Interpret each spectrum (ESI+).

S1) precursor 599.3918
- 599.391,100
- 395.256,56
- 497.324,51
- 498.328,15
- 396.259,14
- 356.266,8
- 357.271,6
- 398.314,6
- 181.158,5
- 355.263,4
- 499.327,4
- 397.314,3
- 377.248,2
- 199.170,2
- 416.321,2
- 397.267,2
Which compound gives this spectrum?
Ion C34H56NaO7+, likely [M+Na]+ of C34H56O7; structure open. Estimated probability 0.97. Retention time: 3.7 min.
Annotated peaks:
599.391 C34H56NaO7+ precursor
398.314 C25H43NaO2+•
395.256 C24H36NaO3+
356.266 C22H37NaO2+•
355.263 C24H35O2+
181.158 C12H21O+

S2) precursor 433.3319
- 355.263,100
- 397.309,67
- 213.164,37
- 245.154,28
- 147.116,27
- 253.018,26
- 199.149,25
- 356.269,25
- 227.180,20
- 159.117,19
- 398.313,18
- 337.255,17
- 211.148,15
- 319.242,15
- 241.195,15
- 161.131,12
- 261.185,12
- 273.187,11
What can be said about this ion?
Ion formula C27H45O4+; adduct and structure open. Likely class: Steroids and steroid derivatives. Estimated probability 0.98. Retention time: 3.7 min.
Structure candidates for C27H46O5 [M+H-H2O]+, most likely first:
CC(C)OC(=O)CCC(C)C1CCC2C3C(O)CC4CC(O)CCC4(C)C3CC(O)C12C, p=39%
CCCOC(=O)CCC(C)C1CCC2C3C(O)CC4CC(O)CCC4(C)C3CC(O)C12C, p=12%
CC(C)OC1CC2CC(O)CCC2(C)C2CC(O)C3(C)C(C(C)CCC(=O)O)CCC3C12, p=4%
CC(C)OC1CCC2(C)C(C1)CC(O)C1C2CC(O)C2(C)C(C(C)CCC(=O)O)CCC12, p=4%
other, p=41%
Annotated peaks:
397.309 C27H41O2+ (loss of 2 H2O)
355.263 C24H35O2+ (loss of C3H10O2)
319.242 C24H31+
261.185 C17H25O2+
245.154 C16H21O2+
241.195 C18H25+
227.180 C17H23+
213.164 C16H21+
211.148 C16H19+
159.117 C12H15+
147.116 C11H15+

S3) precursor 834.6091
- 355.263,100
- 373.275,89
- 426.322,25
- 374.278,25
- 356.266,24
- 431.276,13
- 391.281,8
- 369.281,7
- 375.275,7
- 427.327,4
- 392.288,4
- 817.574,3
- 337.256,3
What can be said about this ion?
Ion formula C48H84NO10+; adduct and structure open. Likely class: Steroids and steroid derivatives. Estimated probability 0.97. Retention time: 1.1 min.
Annotated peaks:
426.322 C24H44NO5+
373.275 C24H37O3+
355.263 C24H35O2+

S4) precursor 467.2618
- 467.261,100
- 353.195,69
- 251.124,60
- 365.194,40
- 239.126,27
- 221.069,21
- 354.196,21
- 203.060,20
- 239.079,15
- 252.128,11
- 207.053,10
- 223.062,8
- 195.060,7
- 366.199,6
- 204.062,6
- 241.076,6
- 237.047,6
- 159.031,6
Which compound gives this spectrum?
Ion C23H40NaO8+, likely [M+Na]+ of C23H40O8; structure open. Estimated probability 0.96. Retention time: 3.4 min.
Annotated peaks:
467.261 C23H40NaO8+ precursor
353.195 C19H29O6+
251.124 C12H20NaO4+
239.126 C13H19O4+

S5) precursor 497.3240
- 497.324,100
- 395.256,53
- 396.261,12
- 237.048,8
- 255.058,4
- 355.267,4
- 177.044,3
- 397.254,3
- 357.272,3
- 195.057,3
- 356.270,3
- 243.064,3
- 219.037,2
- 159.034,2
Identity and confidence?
Ion C29H46NaO5+, likely [M+Na]+ of C29H46O5; structure open. Estimated probability 0.94. Retention time: 3.7 min.

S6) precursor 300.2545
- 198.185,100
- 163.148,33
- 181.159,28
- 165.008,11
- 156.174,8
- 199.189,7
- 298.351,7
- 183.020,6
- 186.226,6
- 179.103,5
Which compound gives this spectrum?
Ion C17H34NO3+, likely [M+H]+ of C17H33NO3; structure open. Likely class: Fatty Acyls. Estimated probability 0.96. Retention time: 2.8 min.
Structure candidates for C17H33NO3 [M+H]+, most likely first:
12-(pentanoylamino)dodecanoic acid, CCCCC(=O)NCCCCCCCCCCCC(=O)O, p=28%
other, p=72%
Annotated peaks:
198.185 C12H24NO+
181.159 C12H21O+
163.148 C12H19+
156.174 C10H22N+

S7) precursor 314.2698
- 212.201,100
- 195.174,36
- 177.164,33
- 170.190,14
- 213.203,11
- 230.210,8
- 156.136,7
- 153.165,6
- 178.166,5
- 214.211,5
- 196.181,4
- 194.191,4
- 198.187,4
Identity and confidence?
Ion C18H36NO3+, likely [M+H]+ of C18H35NO3; structure open. Likely class: Fatty Acyls. Estimated probability 0.92. Retention time: 3.3 min.
Annotated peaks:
212.201 C13H26NO+
195.174 C13H23O+
170.190 C11H24N+

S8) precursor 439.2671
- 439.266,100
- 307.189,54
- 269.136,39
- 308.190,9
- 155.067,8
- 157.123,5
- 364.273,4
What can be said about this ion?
Ion C22H40NaO7+, likely [M+Na]+ of C22H40O7; structure open. Estimated probability 0.98. Retention time: 3.5 min.
Annotated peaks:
439.266 C22H40NaO7+ precursor
307.189 C16H28NaO4+
269.136 C12H22NaO5+
155.067 C6H12NaO3+

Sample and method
MS platform: maXis
Sample metadata: material: synthetic acyl ester mixture with fatty acid C5:0; method: LC-MS/MS, maXis Q-ToF, positive mode; run type: standard
Title: Synthetic mixtures of acyl esters
